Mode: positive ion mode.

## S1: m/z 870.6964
184.0724=0.157[C5H15NO4P+] 647.6328=0.013[C43H83O3+] 649.6417=0.017 727.5599=0.029[C42H80O7P+] 783.5704=0.008 788.6174=0.038[C44H87NO8P+ loss of C6H10] 788.6680=0.007 790.5385=0.008 790.6443=0.181[C48H89NO5P+ loss of C2H8O3] 870.6945=1.000[C50H97NO8P+ (precursor)]
Result: Lipid: PC 42:2 (C50H96NO8P, [M+H]+). It comes off at 8.8 min.

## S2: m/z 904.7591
184.0728=0.026 293.2111=0.148[C18H29O3+] 577.5196=0.318[C37H69O4+] 580.5378=0.067 605.4775=0.438[C37H65O6+] 631.4931=0.633[C39H67O6+] 632.6332=0.036 650.6484=0.021 688.5187=0.016 688.5999=0.014 695.5311=0.019 710.3861=0.125 711.3921=0.021 751.4218=0.014 751.5630=0.076 751.6397=0.028 751.7623=0.035 845.6455=0.015 869.7350=0.036 887.5792=0.048 887.7374=0.133[C55H99O8+ loss of NH3] 904.7618=1.000[C55H102NO8+ (precursor)]
Result: [M+NH4]+ of C55H98O8. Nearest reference: TG 52:4;O2; the fit is partial. Sum composition; the individual chains are not resolved. (triacylglycerol). It comes off at 9.0 min.

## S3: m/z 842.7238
261.2203=0.008[C18H29O+] 263.2365=0.006 311.2585=0.005 337.2736=0.009[C21H37O3+] 519.4393=0.007 543.4399=0.010[C35H59O4+] 545.4570=0.186[C35H61O4+] 547.4723=0.094[C35H63O4+] 571.4733=0.111[C37H63O4+] 573.4875=0.071[C37H65O4+] 575.5034=0.008[C37H67O4+] 597.4865=0.049[C39H65O4+] 599.5032=0.088[C39H67O4+] 601.5205=0.011[C39H69O4+] 743.6210=0.009[C47H83O6+ loss of C6H13N] 778.6840=0.021 807.6898=0.011[C53H91O5+ loss of H2O + NH3] 824.5787=0.005 825.6978=0.103[C53H93O6+ loss of NH3] 840.0062=0.005 842.7241=1.000[C53H96NO6+ (precursor)]
Result: Level 3: TG 50:5 | C53H92O6 | [M+NH4]+. It comes off at 9.8 min.

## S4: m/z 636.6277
250.2529=0.023 252.2685=0.037 264.2688=0.479[C18H34N+] 282.2787=0.060[C18H36NO+] 478.3885=0.035 588.6111=0.022 600.6090=0.092[C41H78NO+ loss of 2 H2O] 618.6191=1.000[C41H80NO2+ loss of H2O] 636.6293=0.219[C41H82NO3+ (precursor)]
Result: [M+H]+ of Cer 18:1;O2/23:0, C41H81NO3 (rule-based lipid annotation). It comes off at 8.7 min.

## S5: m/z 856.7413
337.2734=0.022 545.4586=0.044[C35H61O4+] 547.4727=0.680[C35H63O4+] 559.4706=0.086[C36H63O4+] 561.4858=0.037 573.4888=1.000[C37H65O4+] 575.5032=0.028 597.4876=0.024 599.5040=0.248[C39H67O4+] 601.5172=0.054[C39H69O4+] 827.7124=0.076[C53H95O6+ loss of CH3N] 839.7162=0.036 844.7379=0.284 856.7397=0.601[C54H98NO6+ (precursor)]
Result: Composition C54H98NO6+; not identified further. It comes off at 9.9 min.

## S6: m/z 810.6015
124.9993=0.005 184.0731=0.230[C5H15NO4P+] 616.1776=0.006 627.5284=0.006 747.5001=0.013 769.6244=0.012 780.5480=0.011[C44H79NO8P+ loss of C2H6] 782.5677=0.163[C44H81NO8P+ loss of C2H4] 806.5648=0.206 806.7022=0.014 808.0010=0.005 810.6014=1.000[C46H85NO8P+ (precursor)]
Result: [M+H]+ of PC 38:4, C46H84NO8P (rule-based lipid annotation). Sum composition; the individual chains are not resolved. It comes off at 9.7 min.

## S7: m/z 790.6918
184.0735=0.213 491.4117=0.168[C31H55O4+] 493.4258=0.213[C31H57O4+] 517.4260=0.068[C33H57O4+] 519.4412=0.033[C33H59O4+] 545.4592=0.020 547.4760=0.025 573.4879=0.032[C37H65O4+] 575.5027=0.111[C37H67O4+] 601.5239=0.132[C39H69O4+] 752.6884=0.017 760.5847=0.792 773.6633=0.033[C49H89O6+ loss of NH3] 790.6947=1.000[C49H92NO6+ (precursor)]
Result: Lipid: TG 46:3 (C49H88O6, [M+NH4]+). It comes off at 9.7 min.

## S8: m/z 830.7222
237.2199=0.022 519.4415=0.256[C33H59O4+] 521.4574=0.594[C33H61O4+] 533.4561=0.026 545.4561=0.079[C35H61O4+] 547.4721=1.000[C35H63O4+] 573.4877=0.508[C37H65O4+] 575.5029=0.181[C37H67O4+] 601.5175=0.228[C39H69O4+] 801.6995=0.057[C51H93O6+ loss of CH3N] 818.7219=0.729 830.7245=0.307[C52H96NO6+ (precursor)]
Result: Composition C52H96NO6+; not identified further. Likely class: Glycerolipids. It comes off at 9.9 min.

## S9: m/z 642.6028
341.3049=0.345[C21H41O3+] 419.2418=0.026 475.2969=0.023 492.4063=0.063 607.5651=1.000[C39H75O4+ loss of H2O + NH3] 625.5833=0.052[C39H77O5+ loss of NH3] 642.6049=0.188[C39H80NO5+ (precursor)]
Result: Head-group and chain ions give diacylglycerol: DG 18:0_18:0, C39H76O5, [M+NH4]+. It comes off at 8.9 min.

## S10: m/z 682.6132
135.1157=0.021 147.1164=0.030 161.1309=0.033 175.1492=0.025 297.2408=0.046[C18H33O3+] 367.3355=0.114[C27H43+] 369.3519=1.000[C27H45+] 385.3456=0.055[C27H45O+] 557.1653=0.036 616.1753=0.152 665.5833=0.050[C45H77O3+ loss of NH3] 682.6119=0.307[C45H80NO3+ (precursor)]
Result: Lipid CE 18:2;O (C45H76O3, [M+NH4]+); chains and positions are not fixed. It comes off at 9.9 min.

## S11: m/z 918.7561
203.1800=0.006[C15H23+] 269.2268=0.007[C20H29+] 287.2373=0.008[C20H31O+] 311.2583=0.008[C19H35O3+] 337.2739=0.015[C21H37O3+] 571.4739=0.012[C37H63O4+] 573.4883=0.117[C37H65O4+] 597.4885=0.146[C39H65O4+] 599.5019=0.026[C39H67O4+] 600.5011=0.008[C38H66NO4+] 601.5175=0.009[C39H69O4+] 603.5363=0.006[C39H71O4+] 619.5280=0.008[C39H71O5+] 621.4888=0.046[C41H65O4+] 623.5048=0.039[C41H67O4+] 647.5030=0.036[C43H67O4+] 880.7397=0.007[C56H98NO6+ loss of C3H2] 897.6995=0.054 897.7565=0.056 901.7295=0.063[C59H97O6+ loss of NH3] 915.8173=0.009 918.7549=1.000[C59H100NO6+ (precursor)]
Result: [M+NH4]+ of TG 56:9, C59H96O6 (rule-based lipid annotation). It comes off at 9.9 min.

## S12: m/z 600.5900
57.0741=0.047 133.0867=0.036 163.1069=0.039 203.1093=0.035 219.1738=0.105[C15H23O+] 233.1927=0.047 235.1669=0.080 313.2719=0.518[C19H37O3+] 341.3019=0.097 415.2700=0.088 417.3321=0.044 487.4481=0.156 529.4612=0.649 565.5541=1.000[C37H73O3+ loss of H2O + NH3] 565.5908=0.029 583.4155=0.030 583.5700=0.332[C37H75O4+ loss of NH3] 600.5843=0.318
Result: C37H78NO4+; most likely C37H74O4 as [M+NH4]+. No structure assigned. Likely class: Glycerolipids. It comes off at 9.0 min.

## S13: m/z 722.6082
147.1165=0.024 161.1319=0.028 243.2104=0.023 301.2156=0.036 319.2265=0.037 337.2368=0.021 369.3525=1.000[C27H45+] 669.5599=0.024 687.5719=0.051[C47H75O3+ loss of H2O + NH3] 701.5485=0.151 705.5804=0.027 722.6062=0.259[C47H80NO4+ (precursor)]
Result: Lipid CE 20:4;O2 (C47H76O4, [M+NH4]+); chains and positions are not fixed. It comes off at 8.8 min.

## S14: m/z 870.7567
263.2368=0.025 571.4713=0.036[C37H63O4+] 573.4865=0.855[C37H65O4+] 575.5019=0.033 599.5026=0.645[C39H67O4+] 601.5160=0.022 835.7167=0.026 853.7277=0.326[C55H97O6+ loss of NH3] 867.9600=0.020 868.7385=0.018 870.7512=1.000[C55H100NO6+ (precursor)]
Result: Level 3: TG 52:5 | C55H96O6 | [M+NH4]+. It comes off at 10.0 min.

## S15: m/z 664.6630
252.2672=0.033 264.2692=0.366[C18H34N+] 278.2844=0.022 282.2790=0.048[C18H36NO+] 292.2975=0.024 369.3514=0.067 616.6329=0.022 626.6138=0.231 628.6415=0.085[C43H82NO+ loss of 2 H2O] 634.6499=0.038 646.6492=1.000[C43H84NO2+ loss of H2O] 647.5408=0.049 652.6588=0.051 661.5522=0.123 661.6591=0.037 664.6606=0.245[C43H86NO3+ (precursor)]
Result: ceramide; Cer 18:1;O2/25:0; C43H85NO3; [M+H]+. Double-bond positions are not determined. It comes off at 9.1 min.

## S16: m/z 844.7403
263.2375=0.016 545.4572=0.043[C35H61O4+] 547.4733=0.497[C35H63O4+] 573.4884=0.759[C37H65O4+] 575.5047=0.052[C37H67O4+] 599.5057=0.107[C39H67O4+] 601.5192=0.034[C39H69O4+] 827.7144=0.123[C53H95O6+ loss of NH3] 842.7253=0.052 844.7388=1.000[C53H98NO6+ (precursor)]
Result: [M+NH4]+ of TG 50:4, C53H94O6 (rule-based lipid annotation). It comes off at 9.9 min.

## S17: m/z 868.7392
261.2213=0.007 263.2377=0.006 337.2749=0.008[C21H37O3+] 569.4548=0.007 571.4735=0.198[C37H63O4+] 573.4889=0.099[C37H65O4+] 575.5038=0.005 597.4889=0.088[C39H65O4+] 599.5047=0.097[C39H67O4+] 601.5193=0.005 832.5793=0.008 833.7010=0.010[C55H93O5+ loss of H2O + NH3] 847.6801=0.156 851.7143=0.115[C55H95O6+ loss of NH3] 868.7398=1.000[C55H98NO6+ (precursor)]
Result: Lipid: TG 52:6 (C55H94O6, [M+NH4]+). It comes off at 9.8 min.

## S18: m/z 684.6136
161.0953=0.011 183.1740=0.016 203.1054=0.015 211.2032=0.011 257.2299=0.012 369.3474=0.037 383.3159=0.107[C23H43O4+] 411.3467=0.167[C25H47O4+] 439.3776=0.257[C27H51O4+] 467.4089=0.403[C29H55O4+] 473.3994=0.016 495.4418=0.156[C31H59O4+] 523.4708=0.136[C33H63O4+] 529.4625=0.062 545.4591=0.012 551.5013=0.037[C35H67O4+] 682.4168=0.013 684.6121=1.000[C41H82NO6+ (precursor)]
Result: Level 3: TG 38:0 | C41H78O6 | [M+NH4]+. It comes off at 9.2 min.

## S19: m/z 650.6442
252.2684=0.032 264.2691=0.411[C18H34N+] 282.2794=0.056[C18H36NO+] 602.6229=0.021 614.6240=0.087[C42H80NO+ loss of 2 H2O] 632.6350=1.000[C42H82NO2+ loss of H2O] 647.5599=0.021 650.6458=0.208[C42H84NO3+ (precursor)]
Result: Level 3: Cer 18:1;O2/24:0 | C42H83NO3 | [M+H]+. Double-bond positions are not determined. It comes off at 8.9 min.

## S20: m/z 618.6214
149.0988=0.032 161.0954=0.013 163.1129=0.065[C11H15O+] 165.0909=0.148[C10H13O2+] 175.1133=0.055[C12H15O+] 179.1166=0.021 205.1213=0.014 228.2717=0.098 250.2491=0.037 250.2565=0.016 264.2706=0.261[C18H34N+] 268.2640=0.025[C17H34NO+] 282.2729=0.017 282.2836=0.076 429.2382=0.043 429.3259=0.064 429.3720=0.603 588.6036=0.025[C40H78NO+ loss of CH2O] 600.6166=0.063 618.6194=1.000[C41H80NO2+ (precursor)]
Result: Head-group and chain ions give ceramide: Cer 18:1;O2/23:0, C41H81NO3, [M+H-H2O]+. Double-bond positions are not determined. It comes off at 8.8 min.

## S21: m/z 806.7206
184.0724=0.204 263.2376=0.012[C18H31O+] 313.2731=0.027[C19H37O3+] 507.4395=0.076[C32H59O4+] 509.4577=0.113[C32H61O4+] 519.4389=0.036[C33H59O4+] 521.4613=0.062[C33H61O4+] 533.4584=0.127[C34H61O4+] 533.4907=0.011[C35H65O3+] 535.4760=0.165[C34H63O4+] 537.4899=0.015[C34H65O4+] 547.4714=0.087[C35H63O4+] 549.4916=0.035[C35H65O4+] 551.5056=0.035[C35H67O4+] 561.4881=0.096[C36H65O4+] 563.5007=0.022[C36H67O4+] 575.4998=0.070[C37H67O4+] 577.5178=0.013[C37H69O4+] 589.5205=0.023[C38H69O4+] 603.5376=0.017[C39H71O4+] 803.9950=0.010 806.7236=1.000[C50H96NO6+ (precursor)]
Result: Level 3: TG 47:2 | C50H92O6 | [M+NH4]+. Only the total of carbons and double bonds is known. It comes off at 10.0 min.

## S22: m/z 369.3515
57.0732=0.024 83.0903=0.026 95.0866=0.059[C7H11+] 119.0816=0.035 119.0873=0.035 121.1016=0.084[C9H13+] 123.1164=0.122[C9H15+] 133.1011=0.037[C10H13+] 135.1164=0.094[C10H15+] 147.1160=0.136[C11H15+] 149.1314=0.059[C11H17+] 161.1326=0.236[C12H17+] 165.1642=0.037[C12H21+] 175.1465=0.062 189.1633=0.059[C14H21+] 203.1802=0.031[C15H23+] 217.1956=0.042[C16H25+] 229.1968=0.049[C17H25+] 243.2149=0.033 257.2241=0.066 313.2904=0.025[C23H37+ loss of C4H8] 369.3509=1.000[C27H45+ (precursor)]
Result: Composition C27H45+; not identified further. Possibly formed in the source. It comes off at 9.9 min.

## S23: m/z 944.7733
203.1799=0.039[C15H23+] 269.2275=0.042[C20H29+] 287.2382=0.045[C20H31O+] 337.2753=0.101[C21H37O3+] 361.2748=0.022 597.4897=0.019 599.5056=0.114[C39H67O4+] 621.4918=0.018 623.5040=0.632[C41H67O4+] 625.5203=0.031[C41H69O4+] 647.5056=0.137[C43H67O4+] 909.7354=0.014 927.7468=0.182[C61H99O6+ loss of NH3] 935.7815=0.029 941.7397=0.026 944.7698=1.000[C61H102NO6+ (precursor)]
Result: Level 3: TG 58:10 | C61H98O6 | [M+NH4]+. It comes off at 10.0 min.

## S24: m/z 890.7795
261.2200=0.046[C18H29O+] 573.4871=0.287[C37H65O4+] 575.5030=0.242[C37H67O4+] 577.5179=0.137[C37H69O4+] 589.4763=0.035 591.4891=0.021 593.5171=0.027 599.5048=0.208 601.5186=0.314[C39H69O4+] 603.5338=0.055[C39H71O4+] 613.4825=0.049 617.5156=0.024 711.5640=0.026 734.6484=0.026 747.6375=0.023 776.6943=0.028 837.7385=0.056[C55H97O5+ loss of 2 H2O + NH3] 855.7449=1.000[C55H99O6+ loss of H2O + NH3] 869.7227=0.385 873.7498=0.121[C55H101O7+ loss of NH3] 890.7800=0.797[C55H104NO7+ (precursor)]
Result: C55H104NO7+; most likely C55H100O7 as [M+NH4]+. No structure assigned. Likely class: Glycerolipids. It comes off at 9.3 min.

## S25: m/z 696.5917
147.1168=0.027 161.1314=0.029 293.2109=0.107[C18H29O3+] 311.2218=0.099[C18H31O4+] 369.3514=1.000[C27H45+] 581.5409=0.053 679.5656=0.143[C45H75O4+ loss of NH3] 696.5931=0.164[C45H78NO4+ (precursor)]
Result: C45H78NO4+; most likely C45H74O4 as [M+NH4]+. No structure assigned. Likely class: Steroids and steroid derivatives. It comes off at 8.7 min.

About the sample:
Sample origin: Mus musculus
Sample metadata: material: plasma; treatment: maternal Western diet plus BPA; time: 10 months
Data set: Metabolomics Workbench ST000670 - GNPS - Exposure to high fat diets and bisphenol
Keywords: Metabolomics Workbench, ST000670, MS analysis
